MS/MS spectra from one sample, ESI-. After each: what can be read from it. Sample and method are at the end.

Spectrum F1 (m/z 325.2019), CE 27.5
58.006 / 4
59.014 / 2
97.066 / 2
127.076 / 2
151.113 / 3
153.129 / 3
181.124 / 2
197.118 / 10 <C11H17O3->
199.134 / 31 <C11H19O3->
209.118 / 5 <C12H17O3->
215.129 / 3
227.129 / 100 <C12H19O4->
228.132 / 6
229.144 / 10
245.191 / 2
289.181 / 3
307.191 / 12 <C18H27O4->
325.203 / 10 <C18H29O5- precursor>
Result: Likely formula C18H30O5 ([M-H]-, ion C18H29O5-). Class: Fatty Acyls. (p = 0.98).

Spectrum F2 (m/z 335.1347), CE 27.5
57.035 / 4 <C3H5O->
59.014 / 83 <C2H3O2->
71.014 / 40 <C3H3O2->
73.029 / 5 <C3H5O2->
83.050 / 11 <C5H7O->
85.030 / 16 <C4H5O2->
89.024 / 34 <C3H5O3->
99.082 / 7 <C6H11O->
101.024 / 27 <C4H5O3->
111.081 / 8 <C7H11O->
113.024 / 19 <C5H5O3->
115.040 / 7 <C5H7O3->
119.035 / 16 <C4H7O4->
155.071 / 5 <C8H11O3->
161.046 / 8 <C6H9O5->
173.082 / 42 <C8H13O4->
179.056 / 4 <C6H11O6->
335.135 / 100 <C14H23O9- precursor>
Result: Likely formula C14H24O9 ([M-H]-, ion C14H23O9-). (p = 0.97).

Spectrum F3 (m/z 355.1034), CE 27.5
85.029 / 2
133.029 / 1
134.037 / 58 <C8H6O2-•>
135.040 / 3
137.024 / 8 <C7H5O3->
139.040 / 2
149.061 / 17 <C9H9O2->
150.032 / 1
178.027 / 32 <C9H6O4-•>
179.030 / 1
193.050 / 100 <C10H9O4->
194.054 / 7
209.030 / 1
355.105 / 2 <C16H19O9- precursor>
Result: Feruloyl Hexoside, COc1cc(C=CC(=O)OC2OC(CO)C(O)C(O)C2O)ccc1O or a close isomer (C16H20O9, [M-H]-). (p = 0.94).
Chance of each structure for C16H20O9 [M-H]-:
Feruloyl Hexoside, COc1cc(C=CC(=O)OC2OC(CO)C(O)C(O)C2O)ccc1O: 41%
none of these: 59%

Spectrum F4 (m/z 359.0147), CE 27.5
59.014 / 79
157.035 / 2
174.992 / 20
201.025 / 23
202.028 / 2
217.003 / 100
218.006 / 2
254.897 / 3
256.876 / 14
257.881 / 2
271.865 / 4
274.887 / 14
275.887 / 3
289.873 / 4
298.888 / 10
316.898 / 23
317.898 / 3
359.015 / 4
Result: No annotation.

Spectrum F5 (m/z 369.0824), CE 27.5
55.019 / 5 <C3H3O->
57.034 / 21 <C3H5O->
59.014 / 3
71.014 / 7 <C3H3O2->
73.029 / 3
75.009 / 2
83.014 / 11 <C4H3O2->
84.022 / 4
85.029 / 100 <C4H5O2->
101.025 / 6 <C4H5O3->
111.009 / 32 <C5H3O3->
119.050 / 11 <C8H7O->
129.019 / 42 <C5H5O4->
161.045 / 3
163.040 / 12 <C9H7O3->
205.035 / 24 <C7H9O7->
223.046 / 45 <C7H11O8->
224.050 / 3
Result: Likely formula C16H18O10 ([M-H]-, ion C16H17O10-). (p = 1.00).
Chance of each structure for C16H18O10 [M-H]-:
COC(C(O)C(=O)O)C(O)C(OC(=O)C=Cc1ccc(O)cc1)C(=O)O (in silico): 9%
COC(C(OC(=O)C=Cc1ccc(O)cc1)C(=O)O)C(O)C(O)C(=O)O (in silico): 4%
none of these: 87%

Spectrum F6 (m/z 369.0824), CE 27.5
55.019 / 4
57.034 / 20 <C3H5O->
59.014 / 3
71.014 / 8 <C3H3O2->
72.993 / 2
73.029 / 2
83.014 / 10 <C4H3O2->
84.022 / 2
85.029 / 100 <C4H5O2->
101.024 / 7 <C4H5O3->
111.009 / 28 <C5H3O3->
119.050 / 10 <C8H7O->
129.019 / 42 <C5H5O4->
161.045 / 3
163.040 / 7 <C9H7O3->
187.025 / 2
205.035 / 24 <C7H9O7->
223.046 / 49 <C7H11O8->
Result: Likely formula C16H18O10 ([M-H]-, ion C16H17O10-). (p = 1.00).
Chance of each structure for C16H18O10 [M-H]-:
COC(C(O)C(=O)O)C(O)C(OC(=O)C=Cc1ccc(O)cc1)C(=O)O (in silico): 9%
COC(C(OC(=O)C=Cc1ccc(O)cc1)C(=O)O)C(O)C(O)C(=O)O (in silico): 4%
none of these: 87%

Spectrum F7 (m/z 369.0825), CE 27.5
55.019 / 4 <C3H3O->
57.034 / 19 <C3H5O->
59.014 / 2
71.014 / 6 <C3H3O2->
83.014 / 9 <C4H3O2->
84.022 / 3
85.030 / 100 <C4H5O2->
86.033 / 3
101.024 / 5 <C4H5O3->
111.009 / 25 <C5H3O3->
119.050 / 9 <C8H7O->
129.019 / 37 <C5H5O4->
133.030 / 4
147.030 / 4
163.040 / 9 <C9H7O3->
191.020 / 6 <C6H7O7->
205.035 / 22 <C7H9O7->
223.046 / 33 <C7H11O8->
Result: Likely formula C16H18O10 ([M-H]-, ion C16H17O10-). (p = 1.00).
Chance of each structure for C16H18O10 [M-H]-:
COC(C(O)C(=O)O)C(O)C(OC(=O)C=Cc1ccc(O)cc1)C(=O)O (in silico): 9%
COC(C(OC(=O)C=Cc1ccc(O)cc1)C(=O)O)C(O)C(O)C(=O)O (in silico): 4%
none of these: 87%

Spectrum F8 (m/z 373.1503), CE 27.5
59.014 / 52 <C2H3O2->
71.014 / 100 <C3H3O2->
73.029 / 29 <C3H5O2->
85.030 / 89 <C4H5O2->
87.009 / 26 <C3H3O3->
89.024 / 22 <C3H5O3->
96.960 / 72
101.024 / 64 <C4H5O3->
113.025 / 39 <C5H5O3->
147.030 / 16 <C5H7O5->
149.097 / 16 <C10H13O->
151.077 / 17 <C9H11O2->
161.046 / 39 <C6H9O5->
167.108 / 83 <C10H15O2->
239.129 / 19 <C13H19O4->
285.113 / 15
329.160 / 78 <C16H25O7->
373.152 / 52 <C17H25O9- precursor>
Result: Likely formula C17H26O9 ([M-H]-, ion C17H25O9-). (p = 0.94).

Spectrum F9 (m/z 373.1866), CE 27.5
59.014 / 100 <C2H3O2->
60.017 / 1
71.014 / 7 <C3H3O2->
73.030 / 3
83.014 / 1
85.029 / 2
89.024 / 4
101.024 / 5 <C4H5O3->
113.024 / 3
119.035 / 2
137.025 / 1
161.046 / 2
331.176 / 2
Result: Likely formula C18H30O8 ([M-H]-, ion C18H29O8-). (p = 0.96).

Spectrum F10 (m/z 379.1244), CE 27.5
57.034 / 68 <C3H5O->
59.014 / 100 <C2H3O2->
71.014 / 36 <C3H3O2->
73.030 / 12 <C3H5O2->
85.030 / 12 <C4H5O2->
89.025 / 8 <C3H5O3->
99.045 / 74 <C5H7O2->
101.024 / 35 <C4H5O3->
111.046 / 9 <C6H7O2->
112.986 / 9
113.024 / 13 <C5H5O3->
125.024 / 33 <C6H5O3->
161.045 / 15 <C6H9O5->
217.071 / 6
235.082 / 28 <C9H15O7->
263.058 / 7
277.093 / 11 <C11H17O8->
341.108 / 15
Result: Likely formula C15H24O11 ([M-H]-, ion C15H23O11-). Class: Saccharolipids. (p = 0.98).

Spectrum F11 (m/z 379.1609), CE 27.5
59.014 / 100 <C2H3O2->
69.993 / 3
71.014 / 14 <C3H3O2->
73.030 / 2
83.014 / 1
85.029 / 4 <C4H5O2->
89.024 / 13 <C3H5O3->
95.014 / 1
101.024 / 11 <C4H5O3->
113.025 / 6 <C5H5O3->
119.035 / 7 <C4H7O4->
143.035 / 1
161.046 / 6 <C6H9O5->
179.056 / 1
265.093 / 4
319.140 / 42 <C14H23O8->
320.143 / 4
379.162 / 2 <C16H27O10- precursor>
Result: Ion formula C16H27O10-; adduct and structure open. Class: Fatty Acyls. (p = 1.00).

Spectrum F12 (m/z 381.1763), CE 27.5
59.014 / 100 <C2H3O2->
60.017 / 1
61.988 / 1
85.030 / 1
Result: Ion formula C16H29O10-; adduct and structure open. (p = 0.94).

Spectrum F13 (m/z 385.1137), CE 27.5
57.035 / 13 <C3H5O->
59.014 / 13 <C2H3O2->
71.014 / 9 <C3H3O2->
85.029 / 100 <C4H5O2->
87.009 / 5 <C3H3O3->
111.009 / 5 <C5H3O3->
115.004 / 8 <C4H3O4->
129.020 / 8 <C5H5O4->
147.030 / 11 <C5H7O5->
174.017 / 43 <C6H6O6-•>
175.024 / 5 <C6H7O6->
191.020 / 39 <C6H7O7->
209.030 / 39
223.043 / 9
223.062 / 5 <C11H11O5->
295.082 / 6 <C14H15O7->
325.094 / 9 <C15H17O8->
385.114 / 73 <C17H21O10- precursor>
Result: Likely formula C17H22O10 ([M-H]-, ion C17H21O10-). (p = 0.97).

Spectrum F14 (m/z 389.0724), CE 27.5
55.019 / 2
57.034 / 12 <C3H5O->
59.014 / 8 <C2H3O2->
71.014 / 7 <C3H3O2->
72.993 / 4
75.009 / 4 <C2H3O3->
83.014 / 3
84.022 / 3
85.030 / 100 <C4H5O2->
86.033 / 2
111.009 / 6 <C5H3O3->
121.030 / 3
129.019 / 8 <C5H5O4->
147.030 / 16 <C5H7O5->
191.020 / 26 <C6H7O7->
197.046 / 4 <C9H9O5->
209.030 / 16 <C6H9O8->
389.073 / 2 <C15H17O12- precursor>
Result: Likely formula C15H18O12 ([M-H]-, ion C15H17O12-). Class: Organooxygen compounds. (p = 0.99).
Chance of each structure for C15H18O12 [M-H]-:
COc1cc(C(=O)OC(C(=O)O)C(O)C(O)C(O)C(=O)O)cc(OC)c1O (in silico): 21%
none of these: 79%

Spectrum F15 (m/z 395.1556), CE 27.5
57.034 / 3
59.014 / 53 <C2H3O2->
61.988 / 4
71.014 / 10 <C3H3O2->
73.029 / 2
83.050 / 8 <C5H7O->
85.030 / 8 <C4H5O2->
89.025 / 8 <C3H5O3->
99.045 / 3
99.081 / 4 <C6H11O->
101.024 / 9 <C4H5O3->
113.024 / 5 <C5H5O3->
115.040 / 7 <C5H7O3->
119.035 / 2
161.046 / 5 <C6H9O5->
173.082 / 41 <C8H13O4->
335.135 / 100 <C14H23O9->
336.139 / 10
Result: Ion formula C16H27O11-; adduct and structure open. (p = 0.97).

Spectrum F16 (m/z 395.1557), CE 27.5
57.034 / 100 <C3H5O->
59.014 / 98 <C2H3O2->
71.014 / 28 <C3H3O2->
73.029 / 10 <C3H5O2->
83.014 / 4 <C4H3O2->
85.030 / 11 <C4H5O2->
89.024 / 5 <C3H5O3->
99.009 / 5 <C4H3O3->
99.045 / 84 <C5H7O2->
101.024 / 48 <C4H5O3->
113.024 / 13 <C5H5O3->
125.024 / 35 <C6H5O3->
143.035 / 5 <C6H7O4->
161.045 / 20 <C6H9O5->
233.103 / 4
251.113 / 57 <C10H19O7->
293.124 / 16 <C12H21O8->
395.155 / 15 <C16H27O11- precursor>
Result: Likely formula C16H28O11 ([M-H]-, ion C16H27O11-). (p = 0.99).
Chance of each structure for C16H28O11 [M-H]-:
CC(O)C(C)OC1OC(COC(=O)CC(C)(O)CC(=O)O)C(O)C(O)C1O (in silico): 12%
none of these: 88%

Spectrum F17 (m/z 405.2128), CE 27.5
59.014 / 15 <C2H3O2->
71.014 / 11 <C3H3O2->
73.029 / 3 <C3H5O2->
74.025 / 3
85.029 / 6 <C4H5O2->
89.024 / 4 <C3H5O3->
99.056 / 2
101.024 / 10 <C4H5O3->
113.024 / 4 <C5H5O3->
128.035 / 7
143.046 / 10
243.160 / 4 <C13H23O4->
265.092 / 2
272.089 / 4
273.091 / 3
306.076 / 5
307.079 / 9
405.213 / 100 <C19H33O9- precursor>
Result: Likely formula C19H34O9 ([M-H]-, ion C19H33O9-). (p = 0.99).

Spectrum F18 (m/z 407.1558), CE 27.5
57.034 / 77 <C3H5O->
59.014 / 100 <C2H3O2->
61.988 / 6
71.014 / 22 <C3H3O2->
73.029 / 10 <C3H5O2->
83.014 / 5 <C4H3O2->
85.030 / 13 <C4H5O2->
89.024 / 17 <C3H5O3->
96.960 / 7
99.045 / 68 <C5H7O2->
101.024 / 35 <C4H5O3->
113.025 / 12 <C5H5O3->
119.035 / 8 <C4H7O4->
125.025 / 22 <C6H5O3->
161.046 / 11 <C6H9O5->
175.025 / 14 <C6H7O6->
263.113 / 8
407.150 / 10
Result: Ion formula C17H27O11-; adduct and structure open. (p = 1.00).

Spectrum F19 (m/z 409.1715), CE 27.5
57.034 / 98 <C3H5O->
59.014 / 100 <C2H3O2->
71.014 / 21 <C3H3O2->
73.029 / 7 <C3H5O2->
83.014 / 5 <C4H3O2->
85.030 / 12 <C4H5O2->
89.025 / 6 <C3H5O3->
99.009 / 3
99.045 / 91 <C5H7O2->
101.024 / 35 <C4H5O3->
113.024 / 10 <C5H5O3->
125.024 / 27 <C6H5O3->
143.035 / 3
161.045 / 13 <C6H9O5->
265.129 / 33 <C11H21O7->
307.140 / 12 <C13H23O8->
349.186 / 4
409.169 / 14 <C17H29O11- precursor>
Result: Ion formula C17H29O11-; adduct and structure open. (p = 1.00).

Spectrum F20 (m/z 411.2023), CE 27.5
59.014 / 100 <C2H3O2->
61.988 / 4
71.014 / 24 <C3H3O2->
72.993 / 1
73.029 / 24 <C3H5O2->
83.014 / 8 <C4H3O2->
85.030 / 5 <C4H5O2->
89.025 / 9 <C3H5O3->
101.024 / 24 <C4H5O3->
113.024 / 11 <C5H5O3->
119.035 / 3
121.066 / 1
125.025 / 1
131.035 / 2
137.097 / 8 <C9H13O->
149.046 / 2
161.046 / 4
411.205 / 2 <C21H31O8- precursor>
Result: Likely formula C21H32O8 ([M-H]-, ion C21H31O8-). (p = 0.97).
Chance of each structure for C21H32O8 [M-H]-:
CC(=O)OCC1OC(OC(C)C=CC2C(C)=CC(=O)CC2(C)C)C(O)C(O)C1O: 29%
CC(=O)OC1C(OC(C)C=CC2C(C)=CC(=O)CC2(C)C)OC(CO)C(O)C1O (in silico): 3%
none of these: 68%

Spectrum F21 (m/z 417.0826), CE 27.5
57.034 / 13 <C3H5O->
59.014 / 41 <C2H3O2->
71.014 / 27 <C3H3O2->
73.029 / 6 <C3H5O2->
83.014 / 7 <C4H3O2->
85.029 / 100 <C4H5O2->
89.024 / 8 <C3H5O3->
101.024 / 17 <C4H5O3->
111.009 / 14 <C5H3O3->
113.025 / 10 <C5H5O3->
121.030 / 44 <C7H5O2->
129.020 / 24 <C5H5O4->
161.046 / 12 <C6H9O5->
173.009 / 8 <C6H5O6->
189.056 / 10 <C11H9O3->
211.077 / 7 <C14H11O2->
251.056 / 14
341.114 / 7
Result: Likely formula C20H18O10 ([M-H]-, ion C20H17O10-). (p = 0.98).

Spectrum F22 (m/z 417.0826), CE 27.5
55.019 / 5 <C3H3O->
57.034 / 17 <C3H5O->
71.014 / 7 <C3H3O2->
72.993 / 9 <C2HO3->
75.009 / 2
83.014 / 7 <C4H3O2->
85.029 / 100 <C4H5O2->
111.009 / 21 <C5H3O3->
121.030 / 73 <C7H5O2->
122.033 / 3
129.019 / 63 <C5H5O4->
133.066 / 7 <C9H9O->
135.045 / 3
161.060 / 5
173.009 / 17 <C6H5O6->
189.056 / 12 <C11H9O3->
251.056 / 27 <C12H11O6->
295.045 / 7
Result: Likely formula C20H18O10 ([M-H]-, ion C20H17O10-). (p = 0.99).

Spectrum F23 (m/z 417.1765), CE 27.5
59.014 / 100 <C2H3O2->
61.988 / 13
71.014 / 12 <C3H3O2->
73.030 / 2
85.030 / 7 <C4H5O2->
89.024 / 10 <C3H5O3->
101.024 / 8 <C4H5O3->
113.024 / 5 <C5H5O3->
119.035 / 4 <C4H7O4->
143.035 / 2
151.113 / 5 <C10H15O->
161.046 / 8 <C6H9O5->
179.057 / 2
195.103 / 75 <C11H15O3->
196.107 / 4
357.155 / 33
358.159 / 2
417.175 / 8 <C19H29O10- precursor>
Result: Ion formula C19H29O10-; adduct and structure open. (p = 1.00).

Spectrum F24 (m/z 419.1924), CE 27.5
59.014 / 100 <C2H3O2->
61.988 / 9
71.014 / 71 <C3H3O2->
85.029 / 17 <C4H5O2->
89.024 / 81 <C3H5O3->
101.024 / 41 <C4H5O3->
113.024 / 29 <C5H5O3->
119.035 / 40 <C4H7O4->
139.077 / 23 <C8H11O2->
151.076 / 15 <C9H11O2->
161.045 / 14 <C6H9O5->
161.097 / 12 <C11H13O->
179.056 / 23 <C6H11O6->
179.108 / 44 <C11H15O2->
191.108 / 17 <C12H15O2->
239.129 / 23 <C13H19O4->
257.139 / 76 <C13H21O5->
419.194 / 32 <C19H31O10- precursor>
Result: Ion formula C19H31O10-; adduct and structure open. (p = 1.00).

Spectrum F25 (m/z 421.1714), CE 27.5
59.014 / 57 <C2H3O2->
61.988 / 11
71.014 / 30 <C3H3O2->
73.030 / 19 <C3H5O2->
85.030 / 24 <C4H5O2->
89.024 / 92 <C3H5O3->
101.024 / 17 <C4H5O3->
103.040 / 50 <C4H7O3->
111.045 / 43 <C6H7O2->
113.024 / 13 <C5H5O3->
155.035 / 61 <C7H7O4->
167.071 / 28 <C9H11O3->
173.045 / 14 <C7H9O5->
241.108 / 27 <C12H17O5->
247.082 / 18
265.093 / 100 <C10H17O8->
337.114 / 44
421.171 / 64 <C18H29O11- precursor>
Result: Ion formula C18H29O11-; adduct and structure open. (p = 1.00).

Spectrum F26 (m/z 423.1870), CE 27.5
59.014 / 61 <C2H3O2->
71.014 / 17 <C3H3O2->
73.029 / 2
85.030 / 6 <C4H5O2->
89.024 / 18 <C3H5O3->
101.024 / 11 <C4H5O3->
113.025 / 7 <C5H5O3->
119.035 / 6 <C4H7O4->
139.113 / 3 <C9H15O->
173.064 / 2
181.124 / 2
201.113 / 2
225.113 / 2
243.124 / 18 <C12H19O5->
261.135 / 3 <C12H21O6->
363.166 / 5 <C16H27O9->
405.176 / 2
423.187 / 100 <C18H31O11- precursor>
Result: Ion formula C18H31O11-; adduct and structure open. (p = 0.99).

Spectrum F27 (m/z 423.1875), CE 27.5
57.034 / 100 <C3H5O->
59.014 / 92 <C2H3O2->
71.014 / 32 <C3H3O2->
73.030 / 11 <C3H5O2->
83.014 / 5 <C4H3O2->
85.029 / 17 <C4H5O2->
99.009 / 5 <C4H3O3->
99.045 / 72 <C5H7O2->
101.024 / 50 <C4H5O3->
113.025 / 15 <C5H5O3->
119.050 / 10 <C8H7O->
125.024 / 36 <C6H5O3->
161.025 / 9 <C9H5O3->
161.045 / 20 <C6H9O5->
261.134 / 7 <C12H21O6->
279.145 / 64 <C12H23O7->
321.155 / 18
423.186 / 13 <C18H31O11- precursor>
Result: Likely formula C18H32O11 ([M-H]-, ion C18H31O11-). Class: Saccharolipids. (p = 0.96).

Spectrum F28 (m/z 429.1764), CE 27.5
59.014 / 100 <C2H3O2->
71.014 / 23 <C3H3O2->
73.029 / 16 <C3H5O2->
85.029 / 8 <C4H5O2->
89.024 / 12 <C3H5O3->
96.960 / 10
101.024 / 16 <C4H5O3->
113.025 / 9 <C5H5O3->
151.076 / 10 <C9H11O2->
165.092 / 9 <C10H13O2->
177.092 / 9 <C11H13O2->
193.087 / 34 <C11H13O3->
225.113 / 7 <C12H17O4->
249.113 / 8 <C14H17O4->
355.139 / 11
387.160 / 7
397.150 / 37
429.173 / 21 <C20H29O10- precursor>
Result: Ion formula C20H29O10-; adduct and structure open. (p = 0.99).

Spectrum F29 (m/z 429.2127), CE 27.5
57.034 / 2
59.014 / 100 <C2H3O2->
71.014 / 22 <C3H3O2->
73.029 / 7 <C3H5O2->
83.014 / 4
85.030 / 8 <C4H5O2->
89.024 / 14 <C3H5O3->
95.014 / 2
101.024 / 16 <C4H5O3->
113.024 / 9 <C5H5O3->
119.035 / 5 <C4H7O4->
207.139 / 2
225.150 / 9 <C13H21O3->
369.192 / 36
370.195 / 3
387.202 / 50 <C19H31O8->
388.205 / 3
429.213 / 19 <C21H33O9- precursor>
Result: Ion formula C21H33O9-; adduct and structure open. (p = 1.00).

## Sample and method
Source given for the study: Melia azedarach
Acquired on: Q Exactive
Study: Reference metabolome of Melia azedarach, several tissues, redundant spectra removed
